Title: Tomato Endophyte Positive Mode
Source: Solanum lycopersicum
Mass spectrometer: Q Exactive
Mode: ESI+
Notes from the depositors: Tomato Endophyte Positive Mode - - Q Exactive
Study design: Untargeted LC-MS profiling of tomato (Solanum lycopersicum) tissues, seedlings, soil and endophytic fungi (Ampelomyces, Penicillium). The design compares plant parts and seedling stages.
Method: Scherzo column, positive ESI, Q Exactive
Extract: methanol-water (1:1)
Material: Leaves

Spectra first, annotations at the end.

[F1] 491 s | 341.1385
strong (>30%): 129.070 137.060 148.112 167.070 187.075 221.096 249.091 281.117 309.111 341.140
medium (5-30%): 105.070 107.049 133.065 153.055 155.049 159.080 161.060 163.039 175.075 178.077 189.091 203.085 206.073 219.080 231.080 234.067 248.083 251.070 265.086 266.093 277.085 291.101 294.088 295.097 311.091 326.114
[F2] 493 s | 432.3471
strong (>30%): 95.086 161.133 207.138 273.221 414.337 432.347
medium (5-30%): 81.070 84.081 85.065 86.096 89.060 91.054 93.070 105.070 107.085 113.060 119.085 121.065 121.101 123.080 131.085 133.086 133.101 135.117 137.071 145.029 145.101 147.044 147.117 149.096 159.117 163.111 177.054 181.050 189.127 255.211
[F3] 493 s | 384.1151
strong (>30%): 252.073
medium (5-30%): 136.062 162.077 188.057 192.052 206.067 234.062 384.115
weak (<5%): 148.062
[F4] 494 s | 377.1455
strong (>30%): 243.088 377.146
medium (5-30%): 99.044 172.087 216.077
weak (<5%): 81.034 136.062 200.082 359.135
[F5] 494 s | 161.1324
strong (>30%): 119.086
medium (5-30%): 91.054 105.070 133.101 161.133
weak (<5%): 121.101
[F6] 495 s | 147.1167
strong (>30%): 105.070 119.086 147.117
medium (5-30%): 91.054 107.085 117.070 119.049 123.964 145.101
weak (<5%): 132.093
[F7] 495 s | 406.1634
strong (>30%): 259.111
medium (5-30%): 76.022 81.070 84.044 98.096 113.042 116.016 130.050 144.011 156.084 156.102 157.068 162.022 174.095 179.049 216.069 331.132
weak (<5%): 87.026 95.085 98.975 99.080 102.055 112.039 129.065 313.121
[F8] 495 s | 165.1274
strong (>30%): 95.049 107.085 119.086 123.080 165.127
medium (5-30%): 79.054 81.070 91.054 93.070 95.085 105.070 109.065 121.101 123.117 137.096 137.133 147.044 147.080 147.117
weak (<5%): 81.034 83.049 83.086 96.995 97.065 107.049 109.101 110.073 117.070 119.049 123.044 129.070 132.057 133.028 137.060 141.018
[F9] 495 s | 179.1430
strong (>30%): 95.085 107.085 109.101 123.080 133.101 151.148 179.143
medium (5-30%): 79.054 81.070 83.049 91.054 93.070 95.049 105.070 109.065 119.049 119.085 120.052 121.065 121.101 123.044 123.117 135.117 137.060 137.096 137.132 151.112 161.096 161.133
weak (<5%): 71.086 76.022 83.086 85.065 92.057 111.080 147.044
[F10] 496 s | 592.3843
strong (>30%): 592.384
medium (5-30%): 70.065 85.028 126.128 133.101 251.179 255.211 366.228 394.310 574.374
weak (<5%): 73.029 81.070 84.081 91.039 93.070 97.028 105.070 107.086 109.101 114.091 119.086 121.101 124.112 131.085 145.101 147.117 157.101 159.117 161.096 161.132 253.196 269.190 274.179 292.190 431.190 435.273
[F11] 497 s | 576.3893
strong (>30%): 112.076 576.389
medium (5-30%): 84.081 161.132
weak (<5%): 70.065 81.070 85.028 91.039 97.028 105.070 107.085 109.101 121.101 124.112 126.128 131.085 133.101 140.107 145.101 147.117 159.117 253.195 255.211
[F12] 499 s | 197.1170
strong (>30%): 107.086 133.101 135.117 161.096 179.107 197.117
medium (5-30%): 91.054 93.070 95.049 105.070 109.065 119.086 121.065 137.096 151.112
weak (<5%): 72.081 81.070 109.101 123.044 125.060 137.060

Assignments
F1 (341.1385): Fragments: 281.117 C18H17O3+, 187.075 C12H11O2+. Composition C20H21O5+; not identified further. (p = 1.00)
F2 (432.3471): Peaks explained: 414.337 C27H44NO2+, 273.221 C19H29O+, 207.138 C13H19O2+, 95.086 C7H11+. Composition C27H46NO3+; not identified further. (p = 0.96).
Ranked candidates: CC1CNC2C(C)C3C(CC4C5CCC6CC(O)CCC6(C)C5CCC43C)OC2(O)C1 as [M+H]+: 0.06; CC12CCC3C(CCC4CC(OC(=O)CCC5CCCC5)CCC43C)C1CCC2=O as [M+NH4]+: 0.05; none of these: 0.89
F3 (384.1151): [M+H]+ of S-N6-succinyladenosine (C14H17N5O8); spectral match. O=C(O)CC(Nc1ncnc2c1ncn2C1OC(CO)C(O)C1O)C(=O)O. Class: Nucleosides, nucleotides, and analogues / Purine nucleosides.
F4 (377.1455): [M+H]+ of Riboflavin (C17H20N4O6); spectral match. Cc1cc2nc3c(O)nc(=O)nc-3n(CC(O)C(O)C(O)CO)c2cc1C. Compound class: Pteridines and derivatives.
F5 (161.1324): Assigned ions: 133.101 C10H13+, 119.086 C9H11+, 105.070 C8H9+, 91.054 C7H7+. Composition C12H17+; not identified further. (p = 1.00)
F6 (147.1167): Composition C11H15+; not identified further. (p = 1.00)
F7 (406.1634): C16H28N3O7S+; most likely C16H27N3O7S as [M+H]+. No structure assigned. Likely class: Carboxylic acids and derivatives.
Ranked candidates for C16H27N3O7S [M+H]+: CCCC(CC=O)SCC(NC(=O)CCC(N)C(=O)O)C(=O)NCC(=O)O: 0.37; none of these: 0.63
F8 (165.1274): Composition C11H17O+; not identified further.
F9 (179.1430): Composition C12H19O+; not identified further.
F10 (592.3843): Composition C33H54NO8+; not identified further. Likely class: Steroids and steroid derivatives.
F11 (576.3893): Assigned ions: 161.132 C12H17+, 124.112 C8H14N+, 112.076 C6H10NO+, 84.081 C5H10N+. Best ion formula, uncertain: C33H54NO7+. (p = 0.76)
F12 (197.1170): Level 2: Loliolide | C11H16O3 | [M+H]+ | CC1(C)CC(O)CC2(C)OC(=O)C=C12. Compound class: Organoheterocyclic compounds / Benzofurans.
